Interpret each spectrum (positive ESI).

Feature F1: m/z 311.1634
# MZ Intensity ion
69.0703 30.27 C5H9+
71.0859 29.52 C5H11+
81.0701 39.33 C6H9+
83.0858 26.03 C6H11+
95.0857 42.87 C7H11+
109.1014 24.73 C8H13+
223.1122 46.56 C16H15O+ loss of C4H8O2
265.1586 87.50 C19H21O+ loss of CH2O2
283.1691 100.00 C19H23O2+ loss of CO
311.1649 34.08 C20H23O3+ (precursor)
Assignment: The ion is C20H23O3+. RT 5.2 min.

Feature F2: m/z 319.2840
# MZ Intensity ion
57.0704 31.03 C4H9+
71.0859 26.34 C5H11+
73.0288 1.82
73.0651 1.93 C4H9O+
85.1014 16.81 C6H13+
89.0599 100.00
90.0631 1.99
107.0704 4.91 C4H11O3+
133.0861 17.82
151.0967 22.99 C6H15O4+
Assignment: [M+H]+, C18H38O4, CCCCCCCCCCCCOCCOCCOCCO, Triethylene Glycol Monododecyl Ether [level 2] Chain, branch and double-bond positions are not determined. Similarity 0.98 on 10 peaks. RT 5.5 min.

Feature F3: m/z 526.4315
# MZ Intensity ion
57.0704 7.73 C4H9+
71.0859 7.52 C5H11+
85.1014 5.53 C6H13+
87.0442 3.37
89.0598 100.00
133.0860 62.45
177.1123 15.42
239.1490 2.34
283.1750 2.63
327.2014 22.96 C14H31O8+
Assignment: Ion C27H60NO8+, likely [M+NH4]+ of C27H56O8; structure open. Class: Organooxygen compounds. RT 5.5 min.
Possible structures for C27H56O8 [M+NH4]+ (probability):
CCCCCCCCCCCCCOCCOCCOCCOCCOCCOCCOCCO 19%
CCCCCCCCCCCC(C)OCCOCCOCCOCCOCCOCCOCCO (in silico) 10%
not listed 71%

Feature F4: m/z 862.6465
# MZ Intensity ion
57.0704 56.54 C4H9+
71.0859 58.50 C5H11+
73.0651 9.05 C4H9O+
85.1014 43.73 C6H13+
87.0442 14.04 C4H7O2+
89.0598 100.00 C4H9O2+
97.1013 9.36 C7H13+
131.1067 8.98 C7H15O2+
133.0860 33.84 C6H13O3+
177.1123 9.38 C8H17O4+
Assignment: Ion C43H92NO15+, likely [M+NH4]+ of C43H88O15; structure open. Class: Organooxygen compounds. RT 5.6 min.

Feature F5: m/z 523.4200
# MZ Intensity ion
57.0705 20.61 C4H9+
59.0497 5.65 C3H7O+
71.0859 20.31 C5H11+
85.1014 15.67 C6H13+
87.0442 4.43 C4H7O2+
89.0599 100.00
103.0755 4.91 C5H11O2+
133.0861 54.20
177.1124 11.53
327.2014 5.70 C14H31O8+
Assignment: Ion C28H59O8+, likely [M+H]+ of C28H58O8; structure open. Class: Organooxygen compounds. RT 5.7 min.
Possible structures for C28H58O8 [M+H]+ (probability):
CCCCCCCCCCCCCCOCCOCCOCCOCCOCCOCCOCCO 47%
not listed 53%

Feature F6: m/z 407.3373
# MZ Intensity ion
57.0704 3.16 C4H9+
71.0859 2.94 C5H11+
89.0599 100.00
107.0704 2.61
133.0861 57.57
151.0967 5.06 C6H15O4+
177.1123 7.46
184.0735 2.83
195.1228 4.24 C8H19O5+
239.1492 24.85 C10H23O6+
Assignment: Neutral formula C22H46O6 ([M+H]+); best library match Laureth-5, SMILES CCCCCCCCCCCCOCCOCCOCCOCCOCCO. Branching and double-bond position are not determined by this spectrum. Compound class: Organooxygen compounds. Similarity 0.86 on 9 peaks. RT 5.5 min.

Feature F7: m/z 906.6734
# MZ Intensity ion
57.0704 53.91 C4H9+
59.0497 8.99 C3H7O+
71.0859 54.10 C5H11+
73.0651 8.53 C4H9O+
85.1014 41.80 C6H13+
87.0442 14.59 C4H7O2+
89.0598 100.00 C4H9O2+
97.1013 8.58 C7H13+
133.0860 33.69 C6H13O3+
177.1123 9.78 C8H17O4+
Assignment: Ion C45H96NO16+, likely [M+NH4]+ of C45H92O16; structure open. Class: Organooxygen compounds. RT 5.6 min.

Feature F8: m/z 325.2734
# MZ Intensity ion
67.0547 35.62 C5H7+
81.0701 76.76 C6H9+
83.0858 30.83 C6H11+
95.0857 100.00 C7H11+
109.1013 59.28 C8H13+
121.1013 35.62
129.0548 32.96
135.1169 30.59 C10H15+
289.2518 31.18
307.2625 83.35 C20H35O2+ loss of H2O
Assignment: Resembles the [M+H-H2O]+ spectrum of FA 16:1 (m/z 237.2213); the precursor differs by +C4H8O2. That gives C20H37O3+. Treat the relationship as a lead only. RT 5.2 min.

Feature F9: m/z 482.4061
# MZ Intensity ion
57.0704 40.65 C4H9+
69.0703 5.24 C5H9+
71.0859 39.11 C5H11+
85.1014 30.74 C6H13+
87.0442 6.82 C4H7O2+
89.0599 100.00
97.1013 5.69 C7H13+
133.0860 48.61
177.1123 13.73
283.1749 16.03 C12H27O7+
Assignment: Ion C25H56NO7+, likely [M+NH4]+ of C25H52O7; structure open. Class: Organooxygen compounds. RT 5.5 min.
Possible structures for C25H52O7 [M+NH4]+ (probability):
CCCCCCCCCCCCCOCCOCCOCCOCCOCCOCCO 30%
CC(C)CCCCCCCCCCOCCOCCOCCOCCOCCOCCO 11%
not listed 59%

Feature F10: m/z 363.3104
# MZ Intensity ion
57.0704 21.53 C4H9+
71.0859 19.58 C5H11+
73.0652 2.68 C4H9O+
85.1014 13.42 C6H13+
89.0599 100.00
107.0704 6.79 C4H11O3+
133.0861 35.47
151.0967 5.43 C6H15O4+
177.1124 6.13
195.1230 25.46 C8H19O5+
Assignment: [M+H]+, C20H42O5, CCCCCCCCCCCCOCCOCCOCCOCCO, 3,6,9,12-Tetraoxatetracosan-1-ol [level 2] The spectrum does not place double bonds or branches. RT 5.5 min.

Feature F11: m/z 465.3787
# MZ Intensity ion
57.0704 8.13 C4H9+
71.0859 7.71 C5H11+
85.1014 5.38 C6H13+
87.0442 2.42
89.0599 100.00
133.0861 48.78
177.1124 11.10
195.1229 2.62
239.1493 3.09
283.1749 12.05 C12H27O7+
Assignment: Ion C25H53O7+, likely [M+H]+ of C25H52O7; structure open. RT 5.6 min.
Possible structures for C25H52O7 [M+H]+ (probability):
CCCCCCCCCCCCCOCCOCCOCCOCCOCCOCCO 18%
CCCCCCCCCCCC(C)OCCOCCOCCOCCOCCOCCO (in silico) 9%
not listed 73%

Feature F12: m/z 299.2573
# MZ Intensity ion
57.0704 52.20 C4H9+
67.0547 36.52 C5H7+
69.0703 85.55 C5H9+
81.0702 75.24 C6H9+
83.0858 97.71 C6H11+
95.0857 100.00 C7H11+
97.1014 92.43 C7H13+
109.1014 64.94 C8H13+
111.1170 44.31 C8H15+
299.2578 42.02 C18H35O3+ (precursor)
Assignment: The ion is C18H35O3+. RT 5.4 min.

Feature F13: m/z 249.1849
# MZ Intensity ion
57.0704 18.32 C4H9+
79.0545 0.84
81.0701 2.02
95.0858 0.74
137.0599 9.61 C8H9O2+
175.1115 0.89
193.1226 65.53 C12H17O2+ loss of C4H8
194.1268 3.57
209.1539 1.32
249.1852 100.00 C16H25O2+ (precursor)
Assignment: The ion is C16H25O2+. RT 5.2 min.

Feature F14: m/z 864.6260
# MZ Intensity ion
57.0704 10.36 C4H9+
71.0859 9.88 C5H11+
73.0652 5.50 C4H9O+
85.1014 6.88 C6H13+
87.0443 15.65 C4H7O2+
89.0599 100.00 C4H9O2+
117.0912 4.96 C6H13O2+
131.0704 4.57 C6H11O3+
133.0861 53.86 C6H13O3+
177.1124 15.03 C8H17O4+
Assignment: Ion C42H90NO16+, likely [M+NH4]+ of C42H86O16; structure open. RT 5.4 min.
Possible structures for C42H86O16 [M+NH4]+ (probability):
CCCCCCCCCCCCOCCOCCOCCOCCOCCOCCOCCOCCOCCOCCOCCOCCOCCOCCOCCO 30%
not listed 70%

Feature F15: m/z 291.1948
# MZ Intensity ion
67.0547 11.38 C5H7+
71.0859 12.66 C5H11+
93.0700 7.87 C7H9+
99.0806 7.89 C6H11O+
107.0856 11.99 C8H11+
109.1013 8.48 C8H13+
165.0913 47.44 C10H13O2+
193.1225 100.00 C12H17O2+ loss of C6H10O
245.1901 9.81 C17H25O+ loss of CH2O2
291.1949 28.22 C18H27O3+ (precursor)
Assignment: The ion is C18H27O3+. RT 5.2 min.

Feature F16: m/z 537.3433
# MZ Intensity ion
89.0598 78.52
97.1014 72.85 C7H13+
125.0963 80.52 C8H13O+
133.0861 46.95
184.0736 78.03 C9H12O4+•
189.1124 51.07 C9H17O4+
227.1281 64.01 C12H19O4+
227.2011 47.24 C14H27O2+
275.2005 88.57 C18H27O2+
537.3425 100.00 C30H49O8+ (precursor)
Assignment: Formula only (level 4): ion C30H49O8+; adduct uncertain. RT 5.3 min.

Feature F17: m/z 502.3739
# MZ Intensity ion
57.0704 15.71 C4H9+
71.0859 39.40 C5H11+
85.1014 26.00 C6H13+
89.0599 100.00
121.0649 45.75 C8H9O+
133.0861 60.30
165.0913 32.69 C10H13O2+
247.2058 18.80 C17H27O+
291.2318 26.66
359.2071 30.25 C18H31O7+
Assignment: The ion is C27H52NO7+. RT 5.4 min.

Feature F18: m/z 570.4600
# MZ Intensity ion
57.0704 15.82 C4H9+
71.0859 15.16 C5H11+
73.0651 3.01
85.1014 11.83 C6H13+
87.0442 5.71 C4H7O2+
89.0598 100.00 C4H9O2+
97.1013 2.28
133.0860 54.69 C6H13O3+
177.1123 15.48 C8H17O4+
371.2281 11.27 C16H35O9+
Assignment: Ion C29H64NO9+, likely [M+NH4]+ of C29H60O9; structure open. RT 5.5 min.
Possible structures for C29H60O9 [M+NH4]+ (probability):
CCCCCCCCCCCC(C)OCCOCCOCCOCCOCCOCCOCCOCCO 26%
CCCCCCCCCCCCCOCCOCCOCCOCCOCCOCCOCCOCCO 14%
CCCCCCCCCCC(CC)OCCOCCOCCOCCOCCOCCOCCOCCO (in silico) 4%
CCCCCCC(CCCCCC)OCCOCCOCCOCCOCCOCCOCCOCCO (in silico) 3%
not listed 53%

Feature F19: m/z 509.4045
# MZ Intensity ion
57.0704 7.46 C4H9+
71.0859 6.52 C5H11+
85.1014 5.23 C6H13+
87.0442 3.44
89.0598 100.00
133.0860 54.30
177.1123 10.26
283.1748 2.08
327.2013 6.18 C14H31O8+
447.3472 1.83
Assignment: Ion C27H57O8+, likely [M+H]+ of C27H56O8; structure open. Class: Organooxygen compounds. RT 5.6 min.
Possible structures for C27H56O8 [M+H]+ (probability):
CCCCCCCCCCCCCOCCOCCOCCOCCOCCOCCOCCO 17%
CCCCCCCCCCCC(C)OCCOCCOCCOCCOCCOCCOCCO (in silico) 8%
CC(C)CCCCCCCCCCOCCOCCOCCOCCOCCOCCOCCO 4%
not listed 71%

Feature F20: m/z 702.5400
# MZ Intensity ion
57.0704 30.81 C4H9+
71.0859 29.39 C5H11+
85.1014 23.12 C6H13+
87.0442 12.04 C4H7O2+
89.0598 100.00 C4H9O2+
97.1013 8.91 C7H13+
133.0861 47.02 C6H13O3+
177.1124 13.79 C8H17O4+
184.0735 21.24 C9H12O4+•
339.2899 16.26 C21H39O3+
Assignment: Ion C35H76NO12+, likely [M+NH4]+ of C35H72O12; structure open. RT 5.5 min.
Possible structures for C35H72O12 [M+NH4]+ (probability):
CCCCCCCCCCCCCOCCOCCOCCOCCOCCOCCOCCOCCOCCOCCOCCO 30%
CC(C)CCCCCCCCCCOCCOCCOCCOCCOCCOCCOCCOCCOCCOCCOCCO 8%
not listed 62%

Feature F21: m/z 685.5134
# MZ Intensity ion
57.0704 15.04 C4H9+
71.0859 13.64 C5H11+
73.0652 3.40
85.1014 9.81 C6H13+
87.0443 11.29 C4H7O2+
89.0599 100.00 C4H9O2+
131.0705 3.34
133.0861 53.81 C6H13O3+
177.1124 12.83 C8H17O4+
255.2320 13.87 C16H31O2+
Assignment: Ion C35H73O12+, likely [M+H]+ of C35H72O12; structure open. Class: Organooxygen compounds. RT 5.5 min.
Possible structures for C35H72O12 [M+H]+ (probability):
CCCCCCCCCCCCCOCCOCCOCCOCCOCCOCCOCCOCCOCCOCCOCCO 30%
CC(C)CCCCCCCCCCOCCOCCOCCOCCOCCOCCOCCOCCOCCOCCOCCO 9%
CCCCCCC(C)CCCCCOCCOCCOCCOCCOCCOCCOCCOCCOCCOCCOCCO (in silico) 3%
not listed 58%

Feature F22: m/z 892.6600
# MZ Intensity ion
57.0704 48.68 C4H9+
59.0496 6.95 C3H7O+
71.0859 45.63 C5H11+
73.0651 7.84 C4H9O+
85.1013 33.86 C6H13+
87.0442 16.82 C4H7O2+
89.0598 100.00 C4H9O2+
117.0911 6.86 C6H13O2+
133.0860 41.77 C6H13O3+
177.1122 10.67 C8H17O4+
Assignment: Ion C44H94NO16+, likely [M+NH4]+ of C44H90O16; structure open. Class: Organooxygen compounds. RT 5.6 min.
Possible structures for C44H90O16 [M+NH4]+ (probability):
CCCCCCCCCCCCCCOCCOCCOCCOCCOCCOCCOCCOCCOCCOCCOCCOCCOCCOCCOCCO 30%
not listed 70%

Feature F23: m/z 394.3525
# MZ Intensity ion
57.0704 10.28 C4H9+
71.0859 9.71 C5H11+
85.1014 7.07 C6H13+
89.0598 100.00
107.0704 8.48 C4H11O3+
133.0860 49.12
151.0966 8.64 C6H15O4+
177.1123 8.86
195.1229 90.28 C8H19O5+
196.1263 2.75
Assignment: Ion C21H48NO5+, likely [M+NH4]+ of C21H44O5; structure open. RT 5.6 min.
Possible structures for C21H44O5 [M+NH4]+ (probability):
2-[2-[2-(2-tridecoxyethoxy)ethoxy]ethoxy]ethanol, CCCCCCCCCCCCCOCCOCCOCCOCCO 30%
2-[2-[2-[2-(11-methyldodecoxy)ethoxy]ethoxy]ethoxy]ethanol, CC(C)CCCCCCCCCCOCCOCCOCCOCCO 5%
not listed 65%

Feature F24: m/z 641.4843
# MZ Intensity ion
57.0704 6.83 C4H9+
71.0859 6.38 C5H11+
73.0651 2.21
85.1014 4.85 C6H13+
87.0442 8.69 C4H7O2+
89.0599 100.00 C4H9O2+
131.0705 2.51
133.0861 57.23 C6H13O3+
177.1124 13.40 C8H17O4+
447.3472 2.21
Assignment: The ion is C33H69O11+. Class: Organooxygen compounds. RT 5.5 min.

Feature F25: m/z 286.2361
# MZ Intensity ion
57.0704 31.79 C4H9+
71.0859 27.56 C5H11+
81.0702 20.94 C6H9+
123.1169 12.68 C9H15+
135.0805 13.49 C9H11O+
141.1275 56.30 C9H17O+
215.1799 13.56 C16H23+ loss of H9NO3
233.1903 21.52 C16H25O+ loss of 2 H2O + NH3
251.2008 100.00 C16H27O2+ loss of H2O + NH3
269.2121 45.00 C16H29O3+ loss of NH3
Assignment: Ion C16H32NO3+, likely [M+NH4]+ of C16H28O3; structure open. RT 5.2 min.

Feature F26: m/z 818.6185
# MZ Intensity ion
57.0704 66.55 C4H9+
71.0859 62.45 C5H11+
73.0651 9.99 C4H9O+
85.1014 48.17 C6H13+
87.0442 13.93 C4H7O2+
89.0598 100.00 C4H9O2+
97.1013 10.72 C7H13+
131.1067 9.88 C7H15O2+
133.0860 34.08 C6H13O3+
177.1123 11.13 C8H17O4+
Assignment: Ion C41H88NO14+, likely [M+NH4]+ of C41H84O14; structure open. Class: Organooxygen compounds. RT 5.6 min.
Possible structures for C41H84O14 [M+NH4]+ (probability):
CCCCCCCCCCCCCCCOCCOCCOCCOCCOCCOCCOCCOCCOCCOCCOCCOCCOCCO 51%
not listed 49%

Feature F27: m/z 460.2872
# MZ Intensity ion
55.0548 17.21 C4H7+
69.0703 20.29 C5H9+
83.0858 29.96 C6H11+
101.0599 24.15 C5H9O2+
111.0442 55.03 C6H7O2+
129.0547 49.95 C6H9O3+
147.0654 25.32 C6H11O4+
211.1331 19.52 C12H19O3+
229.1438 20.69 C12H21O4+
443.2646 100.00 C23H39O8+ loss of NH3
Assignment: Ion C23H42NO8+, likely [M+NH4]+ of C23H38O8; structure open. RT 5.2 min.
Possible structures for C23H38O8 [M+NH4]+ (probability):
CC1(C)COC(=O)CCCCC(=O)OCCCCCCOC(=O)CCCCC(=O)OC1 17%
CC1(C)CCOC(=O)CCCCC(=O)OCC(C)(C)COC(=O)CCCCC(=O)OC1 (in silico) 10%
not listed 73%

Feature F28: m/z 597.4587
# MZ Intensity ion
57.0704 8.11 C4H9+
71.0859 7.37 C5H11+
73.0652 1.85
85.1014 5.19 C6H13+
87.0443 6.59 C4H7O2+
89.0599 100.00 C4H9O2+
133.0861 53.52 C6H13O3+
177.1123 11.98 C8H17O4+
255.2321 2.01
415.2539 1.82
Assignment: The ion is C31H65O10+. RT 5.5 min.

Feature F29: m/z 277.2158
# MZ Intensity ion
71.0859 72.12 C5H11+
79.0546 51.03 C6H7+
81.0702 68.99 C6H9+
93.0701 100.00 C7H9+
107.0857 69.97 C8H11+
121.1014 72.56
135.1170 84.86 C10H15+
179.1433 81.64 C12H19O+ loss of C6H10O
235.1696 88.62 C15H23O2+ loss of C3H6
277.2162 78.91 C18H29O2+ (precursor)
Assignment: The ion is C18H29O2+. RT 5.3 min.

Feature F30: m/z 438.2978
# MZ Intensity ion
69.0703 4.35
83.0857 3.93 C6H11+
84.0810 9.77 C5H10N+
155.0106 7.78 C3H8O5P+
266.2843 100.00 C18H36N+
267.2877 6.68
284.2947 48.63 C18H38NO+
364.2620 6.55 C18H39NO4P+ loss of C3H6O2
420.2881 21.51 C21H43NO5P+ loss of H2O
438.2984 26.68 C21H45NO6P+ (precursor)
Assignment: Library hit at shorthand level: LPE O-16:1 | C21H44NO6P | [M+H]+. RT 5.2 min.

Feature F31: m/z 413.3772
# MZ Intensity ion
69.0703 28.30 C5H9+
81.0701 38.11 C6H9+
95.0856 45.17 C7H11+
105.0700 40.33 C8H9+
109.1013 27.73 C8H13+
133.1013 29.32 C10H13+
159.1171 67.33 C12H15+
173.1326 32.25 C13H17+
395.3677 100.00 C29H47+ loss of H2O
413.3788 58.94 C29H49O+ (precursor)
Assignment: The ion is C29H49O+. Class: Steroids and steroid derivatives. RT 5.6 min.

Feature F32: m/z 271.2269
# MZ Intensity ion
69.0703 59.23 C5H9+
81.0701 67.77 C6H9+
83.0857 59.62 C6H11+
95.0856 100.00 C7H11+
97.1013 47.61 C7H13+
109.1013 69.78 C8H13+
121.1013 30.18
123.1169 30.76 C9H15+
135.1169 35.50 C10H15+
217.1956 53.96 C16H25+ loss of 3 H2O
Assignment: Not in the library, but it fragments like FA 18:2;O offset by -26.0157 = -C2H2. Formula C16H30O3, [M+H]+. Probably C2H2 fewer; the site is not known. Treat the relationship as a lead only. RT 5.2 min.

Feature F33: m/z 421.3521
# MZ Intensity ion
57.0704 12.10 C4H9+
59.0497 2.06
71.0859 11.40 C5H11+
85.1014 8.20 C6H13+
89.0599 100.00
133.0860 50.29
151.0966 4.66 C6H15O4+
177.1123 6.59
195.1228 4.73 C8H19O5+
239.1492 21.77 C10H23O6+
Assignment: Ion C23H49O6+, likely [M+H]+ of C23H48O6; structure open. Class: Organooxygen compounds. RT 5.6 min.
Possible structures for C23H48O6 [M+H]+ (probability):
2-[2-[2-[2-(2-tridecoxyethoxy)ethoxy]ethoxy]ethoxy]ethanol, CCCCCCCCCCCCCOCCOCCOCCOCCOCCO 48%
not listed 52%

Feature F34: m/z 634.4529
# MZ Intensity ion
57.0704 16.16 C4H9+ (piece *CCCC)
71.0859 35.74 C5H11+ (piece *CCCCC)
85.1014 21.73 C6H13+ (piece *CCCCCC)
87.0443 16.24 C4H7O2+
89.0599 100.00 C4H9O2+ (piece *CCOCCO)
121.0649 16.36 C8H9O+
133.0861 59.86 C6H13O3+ (piece *CCOCCOCCO)
177.1125 16.33 C8H17O4+ (piece *CCOCCOCCOCCO)
247.2058 20.45 C17H27O+ (piece *CCOc1ccc(CCCCCCCCC)cc1)
291.2318 25.49 C19H31O2+ (piece *CCOCCOc1ccc(CCCCCCCCC)cc1)
Assignment: Nonoxynol-9, C33H60O10, [M+NH4]+, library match (level 2). SMILES C(CCCC)CCCCc1ccc(OCCOCCOCCOCCOCCOCCOCCOCCOCCO)cc1. RT 5.4 min.

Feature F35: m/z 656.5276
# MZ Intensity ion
57.0705 93.31 C4H9+
59.0497 13.95 C3H7O+
71.0860 100.00 C5H11+
85.1014 71.83 C6H13+
87.0443 19.53 C4H7O2+
89.0599 81.79
99.1170 13.29 C7H15+
117.0911 13.81 C6H13O2+
133.0861 39.18
177.1125 13.70
Assignment: Ion C34H74NO10+, likely [M+NH4]+ of C34H70O10; structure open. Class: Organooxygen compounds. RT 5.7 min.
Possible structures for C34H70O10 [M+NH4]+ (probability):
CCCCCCCCCCCCOCC(C)OCC(C)OCC(C)OCC(C)OCCOCCOCCOCCOCCO 26%
CCCCCCCCCCCCCOCC(C)OCC(C)OCC(C)OCCOCCOCCOCCOCCOCCO 6%
not listed 68%

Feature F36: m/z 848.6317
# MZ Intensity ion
57.0704 49.76 C4H9+
71.0859 48.90 C5H11+
73.0651 8.36 C4H9O+
85.1014 37.33 C6H13+
87.0442 16.24 C4H7O2+
89.0598 100.00 C4H9O2+
97.1013 8.25 C7H13+
131.1067 7.54 C7H15O2+
133.0860 33.25 C6H13O3+
177.1123 10.57 C8H17O4+
Assignment: Ion C42H90NO15+, likely [M+NH4]+ of C42H86O15; structure open. Class: Organooxygen compounds. RT 5.6 min.
Possible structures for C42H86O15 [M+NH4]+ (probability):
CCCCCCCCCCCCCCOCCOCCOCCOCCOCCOCCOCCOCCOCCOCCOCCOCCOCCOCCO 30%
not listed 70%

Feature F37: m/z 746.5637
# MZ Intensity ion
57.0704 24.04 C4H9+
71.0859 22.31 C5H11+
73.0651 5.77 C4H9O+
85.1014 16.77 C6H13+
87.0443 12.36 C4H7O2+
89.0599 100.00 C4H9O2+
117.0911 4.96 C6H13O2+
133.0860 51.42 C6H13O3+
177.1123 14.61 C8H17O4+
184.0735 28.47 C9H12O4+•
Assignment: Ion C37H80NO13+, likely [M+NH4]+ of C37H76O13; structure open. Class: Organooxygen compounds. RT 5.5 min.
Possible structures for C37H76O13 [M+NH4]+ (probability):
CCCCCCCCCCCCCOCCOCCOCCOCCOCCOCCOCCOCCOCCOCCOCCOCCO 43%
CC(C)CCCCCCCCCCOCCOCCOCCOCCOCCOCCOCCOCCOCCOCCOCCOCCO 5%
not listed 52%

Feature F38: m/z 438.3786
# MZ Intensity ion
57.0704 58.69 C4H9+
69.0703 7.48 C5H9+
71.0859 57.32 C5H11+
85.1014 45.39 C6H13+
89.0599 100.00
97.1013 7.78 C7H13+
133.0860 44.78
177.1123 9.99
239.1492 18.21 C10H23O6+
421.3531 9.13 C23H49O6+ loss of NH3
Assignment: Ion C23H52NO6+, likely [M+NH4]+ of C23H48O6; structure open. RT 5.5 min.
Possible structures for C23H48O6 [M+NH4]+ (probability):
2-[2-[2-[2-(2-tridecoxyethoxy)ethoxy]ethoxy]ethoxy]ethanol, CCCCCCCCCCCCCOCCOCCOCCOCCOCCO 30%
not listed 70%

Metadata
Organism or sample type: Homo sapiens
MS platform: Q Exactive
Preparation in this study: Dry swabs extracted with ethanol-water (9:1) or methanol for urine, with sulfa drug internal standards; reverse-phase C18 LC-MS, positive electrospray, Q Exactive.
Extract: ethanol-water (9:1)
Material: vagina
Method: C18 positive ESI, Q Exactive
Clinical group: healthy
Study: Amerindians UrbanizationGradient
Keywords: feces, urine, skin, urban
